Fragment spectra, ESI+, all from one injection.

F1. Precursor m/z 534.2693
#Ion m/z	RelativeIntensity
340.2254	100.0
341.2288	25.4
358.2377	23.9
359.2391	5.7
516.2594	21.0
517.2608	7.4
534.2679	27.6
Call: Likely formula C28H39NO9 ([M+H]+, ion C28H40NO9+). (p = 0.93). Retention 2.9 min.

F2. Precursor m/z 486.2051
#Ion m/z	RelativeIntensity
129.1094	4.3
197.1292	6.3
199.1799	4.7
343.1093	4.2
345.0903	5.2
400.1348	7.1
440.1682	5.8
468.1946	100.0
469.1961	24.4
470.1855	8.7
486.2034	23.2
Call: Formula only (level 4): C23H25F2N7O3, [M+H]+. Retention 3.6 min.

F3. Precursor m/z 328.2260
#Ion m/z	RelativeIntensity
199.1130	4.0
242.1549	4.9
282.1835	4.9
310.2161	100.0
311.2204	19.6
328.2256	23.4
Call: Formula C21H29NO2, ion [M+H]+. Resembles butorphanol (c1cc(O)cc2c1CC1N(CC3CCC3)CCC23CCCCC13O) but not peak for peak; possibly an isomer. (Benzenoids > Phenanthrenes and derivatives). Retention 3.6 min.

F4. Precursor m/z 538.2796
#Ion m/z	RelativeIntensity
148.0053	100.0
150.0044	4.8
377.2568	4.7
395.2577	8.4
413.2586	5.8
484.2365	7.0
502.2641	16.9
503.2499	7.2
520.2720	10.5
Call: [M+Na]+ of C26H45NO7S. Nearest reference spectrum Taurocholic acid, C1CC2C3C(O)CC4CC(O)CCC4(C)C3CC(O)C2(C)C1C(C)CCC(O)=NCCS(=O)(=O)O; the fit is partial, so an isomer is as likely. The isomer taurohyocholic acid (CC(CCC(=O)NCCS(=O)(=O)O)C1CCC2C3C(O)C(O)C4CC(O)CCC4(C)C3CCC12C) fits about as well. (Lipids and lipid-like molecules / Steroids and steroid derivatives). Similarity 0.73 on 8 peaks. Retention 4.1 min.

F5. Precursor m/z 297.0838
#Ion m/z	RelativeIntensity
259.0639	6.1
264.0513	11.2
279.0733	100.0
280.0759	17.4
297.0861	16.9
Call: Level 2: Flunixin | C14H11F3N2O2 | [M+H]+ | Cc1c(Nc2ncccc2C(=O)O)cccc1C(F)(F)F. Retention 4.6 min.

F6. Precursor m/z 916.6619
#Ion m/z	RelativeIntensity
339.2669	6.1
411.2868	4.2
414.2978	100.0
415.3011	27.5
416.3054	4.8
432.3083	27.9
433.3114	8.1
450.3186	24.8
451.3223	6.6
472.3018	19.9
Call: The ion is C52H90N3O10+. This ion alone may not settle the call. (p = 0.92). Retention 5.1 min.

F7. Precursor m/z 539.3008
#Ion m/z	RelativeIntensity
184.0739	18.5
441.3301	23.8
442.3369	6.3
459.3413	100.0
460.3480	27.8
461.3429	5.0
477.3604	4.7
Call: Likely formula C27H48O7S ([M+Na]+, ion C27H48NaO7S+). Class: Steroids and steroid derivatives. (p = 0.97). Retention 5.5 min.

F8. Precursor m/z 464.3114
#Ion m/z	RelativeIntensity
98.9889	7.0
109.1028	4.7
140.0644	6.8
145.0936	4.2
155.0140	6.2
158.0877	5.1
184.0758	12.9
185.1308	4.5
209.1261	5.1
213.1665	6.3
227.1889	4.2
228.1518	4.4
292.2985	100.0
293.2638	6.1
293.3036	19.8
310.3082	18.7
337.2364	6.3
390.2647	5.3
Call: The ion is C23H47NO6P+. Class: Glycerophospholipids. (p = 0.91). Retention 6.3 min.

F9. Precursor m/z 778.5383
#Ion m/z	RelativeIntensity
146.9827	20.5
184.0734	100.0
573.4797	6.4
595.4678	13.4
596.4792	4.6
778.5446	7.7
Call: Lipid PC 36:6 (C44H76NO8P, [M+H]+); chains and positions are not fixed. (p = 0.97). Retention 6.8 min.

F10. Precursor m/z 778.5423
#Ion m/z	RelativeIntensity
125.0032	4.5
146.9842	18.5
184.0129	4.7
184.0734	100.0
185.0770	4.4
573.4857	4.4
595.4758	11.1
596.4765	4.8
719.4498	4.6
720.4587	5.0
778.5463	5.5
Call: Lipid PC 36:6 (C44H76NO8P, [M+H]+); chains and positions are not fixed. (p = 0.95). Retention 6.9 min.

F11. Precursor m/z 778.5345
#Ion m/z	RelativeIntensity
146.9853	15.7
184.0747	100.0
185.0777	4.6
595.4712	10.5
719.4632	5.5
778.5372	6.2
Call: Lipid PC 36:6 (C44H76NO8P, [M+H]+); chains and positions are not fixed. (p = 0.98). Retention 7.0 min.

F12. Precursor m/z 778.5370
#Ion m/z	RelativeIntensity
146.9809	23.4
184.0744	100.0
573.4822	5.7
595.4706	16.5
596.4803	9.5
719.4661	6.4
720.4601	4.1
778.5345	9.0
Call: Lipid PC 36:6 (C44H76NO8P, [M+H]+); chains and positions are not fixed. (p = 0.98). Retention 7.1 min.

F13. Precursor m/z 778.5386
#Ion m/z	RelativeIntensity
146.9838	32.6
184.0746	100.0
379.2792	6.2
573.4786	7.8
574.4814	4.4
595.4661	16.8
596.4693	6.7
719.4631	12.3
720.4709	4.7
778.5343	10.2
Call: Lipid PC 36:6 (C44H76NO8P, [M+H]+); chains and positions are not fixed. (p = 0.97). Retention 7.2 min.

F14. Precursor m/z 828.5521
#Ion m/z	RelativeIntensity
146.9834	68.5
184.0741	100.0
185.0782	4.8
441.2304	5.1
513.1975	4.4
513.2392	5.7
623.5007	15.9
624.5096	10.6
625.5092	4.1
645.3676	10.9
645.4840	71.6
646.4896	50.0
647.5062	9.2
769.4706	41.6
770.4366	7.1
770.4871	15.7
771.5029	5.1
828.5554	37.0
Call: The ion is C46H80NNaO8P+. Class: Glycerophospholipids. (p = 0.98). Retention 7.5 min.

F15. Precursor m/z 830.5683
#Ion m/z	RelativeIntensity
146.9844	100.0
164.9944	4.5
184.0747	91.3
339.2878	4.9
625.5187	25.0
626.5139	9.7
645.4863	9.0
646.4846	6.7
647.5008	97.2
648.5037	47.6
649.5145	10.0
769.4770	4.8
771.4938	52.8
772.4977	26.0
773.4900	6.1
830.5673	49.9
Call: The ion is C46H82NNaO8P+. Class: Glycerophospholipids. (p = 0.94). Retention 8.0 min.

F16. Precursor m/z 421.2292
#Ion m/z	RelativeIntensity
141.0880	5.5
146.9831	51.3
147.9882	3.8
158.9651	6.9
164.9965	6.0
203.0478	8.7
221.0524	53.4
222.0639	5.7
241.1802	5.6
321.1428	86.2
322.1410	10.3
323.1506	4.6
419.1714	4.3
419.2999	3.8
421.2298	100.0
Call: Likely formula C18H39O7P ([M+Na]+, ion C18H39NaO7P+). (p = 0.98). Retention 8.9 min.
Structure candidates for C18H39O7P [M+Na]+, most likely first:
- Tri(butoxyethyl)phosphate, CCCCOCCOP(=O)(OCCOCCCC)OCCOCCCC 0.17
- not listed 0.83

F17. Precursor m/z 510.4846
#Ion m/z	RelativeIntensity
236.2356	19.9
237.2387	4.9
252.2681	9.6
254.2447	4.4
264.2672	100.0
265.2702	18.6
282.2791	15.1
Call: Head-group and chain ions give ceramide: Cer 18:1;O2/14:0, C32H63NO3, [M+H]+. Retention 8.9 min.

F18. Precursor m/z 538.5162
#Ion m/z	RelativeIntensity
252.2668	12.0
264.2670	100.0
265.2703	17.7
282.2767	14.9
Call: [M+H]+ of Cer 18:1;O2/16:0, C34H67NO3 (rule-based lipid annotation). Retention 9.4 min.

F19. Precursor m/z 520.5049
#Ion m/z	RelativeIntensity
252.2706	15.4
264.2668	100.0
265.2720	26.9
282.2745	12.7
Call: [M+H-H2O]+ of Cer 18:1;O2/16:0, C34H67NO3 (rule-based lipid annotation). Retention 9.4 min.

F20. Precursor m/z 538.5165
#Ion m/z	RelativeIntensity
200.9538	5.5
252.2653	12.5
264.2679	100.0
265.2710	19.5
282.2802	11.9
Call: Fragments are those of a ceramide. Mass fits Cer 18:1;O2/16:0, C34H67NO3, as [M+H]+. Retention 9.5 min.

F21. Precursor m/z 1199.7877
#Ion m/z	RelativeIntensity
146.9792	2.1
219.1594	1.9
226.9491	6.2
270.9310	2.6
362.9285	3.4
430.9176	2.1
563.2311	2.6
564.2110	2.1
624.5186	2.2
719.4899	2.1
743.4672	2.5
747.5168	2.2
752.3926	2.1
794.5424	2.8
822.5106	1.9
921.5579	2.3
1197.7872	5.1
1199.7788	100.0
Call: Not annotated. Retention 9.5 min.

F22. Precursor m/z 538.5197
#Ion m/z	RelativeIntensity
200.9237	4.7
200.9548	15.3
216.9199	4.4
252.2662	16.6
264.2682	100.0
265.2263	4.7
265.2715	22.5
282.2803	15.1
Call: ceramide; Cer 18:1;O2/16:0; C34H67NO3; [M+H]+. Retention 9.5 min.

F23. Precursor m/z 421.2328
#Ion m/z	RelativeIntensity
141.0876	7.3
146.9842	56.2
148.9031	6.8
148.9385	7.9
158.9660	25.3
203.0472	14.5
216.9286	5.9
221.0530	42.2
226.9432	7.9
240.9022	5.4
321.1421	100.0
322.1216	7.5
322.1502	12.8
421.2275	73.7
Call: C18H39O7P, seen as [M+Na]+. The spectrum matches Tri(butoxyethyl)phosphate, CCCCOCCOP(=O)(OCCOCCCC)OCCOCCCC (MSI level 2). Compound class: Organic acids and derivatives > Organic phosphoric acids and derivatives. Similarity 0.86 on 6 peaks. Retention 9.9 min.

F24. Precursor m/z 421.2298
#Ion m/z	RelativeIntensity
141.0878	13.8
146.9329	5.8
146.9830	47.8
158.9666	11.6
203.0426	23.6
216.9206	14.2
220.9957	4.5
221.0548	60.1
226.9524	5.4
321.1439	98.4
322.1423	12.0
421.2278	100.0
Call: Neutral formula C18H39O7P ([M+Na]+); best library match Tri(butoxyethyl)phosphate, SMILES C(C)CCOCCOP(=O)(OCCOCCCC)OCCOCCCC. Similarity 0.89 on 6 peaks. Retention 10.4 min.

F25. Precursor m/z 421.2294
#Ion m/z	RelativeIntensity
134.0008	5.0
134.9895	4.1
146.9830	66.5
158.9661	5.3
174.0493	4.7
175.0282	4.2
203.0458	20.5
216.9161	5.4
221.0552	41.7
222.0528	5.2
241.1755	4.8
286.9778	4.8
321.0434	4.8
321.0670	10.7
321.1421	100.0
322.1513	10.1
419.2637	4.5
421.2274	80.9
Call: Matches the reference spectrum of Tri(butoxyethyl)phosphate. Formula C18H39O7P, ion [M+Na]+, structure CCCCOCCOP(=O)(OCCOCCCC)OCCOCCCC. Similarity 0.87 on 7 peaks. Retention 11.0 min.

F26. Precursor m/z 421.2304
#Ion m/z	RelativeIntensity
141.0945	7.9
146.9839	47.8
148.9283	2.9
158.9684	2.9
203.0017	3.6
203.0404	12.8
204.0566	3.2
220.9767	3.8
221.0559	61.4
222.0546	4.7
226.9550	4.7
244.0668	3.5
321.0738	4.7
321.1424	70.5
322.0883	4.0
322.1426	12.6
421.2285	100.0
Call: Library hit: Tri(butoxyethyl)phosphate; C18H39O7P; [M+Na]+; CCCCOCCOP(=O)(OCCOCCCC)OCCOCCCC. (Organic acids and derivatives > Organic phosphoric acids and derivatives). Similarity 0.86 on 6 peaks. Retention 11.5 min.

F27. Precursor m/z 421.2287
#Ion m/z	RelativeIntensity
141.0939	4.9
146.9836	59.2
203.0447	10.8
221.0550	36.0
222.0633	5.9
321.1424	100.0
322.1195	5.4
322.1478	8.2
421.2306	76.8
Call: Likely formula C18H39O7P ([M+Na]+, ion C18H39NaO7P+). (p = 0.99). Retention 11.5 min.
Structure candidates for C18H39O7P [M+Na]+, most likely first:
- Tri(butoxyethyl)phosphate, CCCCOCCOP(=O)(OCCOCCCC)OCCOCCCC 0.17
- not listed 0.83

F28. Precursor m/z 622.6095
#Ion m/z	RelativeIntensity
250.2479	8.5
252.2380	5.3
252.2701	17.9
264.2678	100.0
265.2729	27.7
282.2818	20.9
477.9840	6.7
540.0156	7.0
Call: ceramide; Cer 18:1;O2/22:0; C40H79NO3; [M+H]+. Retention 11.6 min.

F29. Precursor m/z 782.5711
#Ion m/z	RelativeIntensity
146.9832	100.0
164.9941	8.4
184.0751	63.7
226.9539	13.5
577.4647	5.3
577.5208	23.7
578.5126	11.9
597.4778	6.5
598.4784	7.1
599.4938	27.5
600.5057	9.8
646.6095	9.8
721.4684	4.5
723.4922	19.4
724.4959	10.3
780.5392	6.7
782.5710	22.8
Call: Likely formula C42H82NO8P ([M+Na]+, ion C42H82NNaO8P+). Class: Glycerophospholipids. (p = 0.91). Retention 12.0 min.

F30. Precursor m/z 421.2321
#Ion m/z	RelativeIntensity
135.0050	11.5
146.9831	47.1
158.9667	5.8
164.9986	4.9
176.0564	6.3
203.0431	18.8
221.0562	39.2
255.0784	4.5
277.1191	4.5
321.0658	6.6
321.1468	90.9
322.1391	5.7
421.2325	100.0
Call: Likely formula C18H39O7P ([M+Na]+, ion C18H39NaO7P+). Class: Organic phosphoric acids and derivatives. (p = 0.98). Retention 12.0 min.
Structure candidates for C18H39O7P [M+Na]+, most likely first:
- Tri(butoxyethyl)phosphate, CCCCOCCOP(=O)(OCCOCCCC)OCCOCCCC 0.17
- not listed 0.83

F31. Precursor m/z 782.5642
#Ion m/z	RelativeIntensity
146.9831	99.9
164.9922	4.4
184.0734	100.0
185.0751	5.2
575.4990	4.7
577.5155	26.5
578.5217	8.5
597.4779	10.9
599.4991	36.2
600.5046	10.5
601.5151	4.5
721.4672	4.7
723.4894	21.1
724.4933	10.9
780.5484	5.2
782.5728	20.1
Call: The ion is C42H82NNaO8P+. Class: Glycerophospholipids. (p = 1.00). Retention 12.1 min.

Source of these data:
Source given for the study: animalia
MS platform: maXis
Preparation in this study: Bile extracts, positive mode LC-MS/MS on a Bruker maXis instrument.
Material: bile
Method: positive mode LC-MS/MS, maXis
Study: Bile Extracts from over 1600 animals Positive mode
Tags: Bile Acids, Animals, Bile Salts
Repository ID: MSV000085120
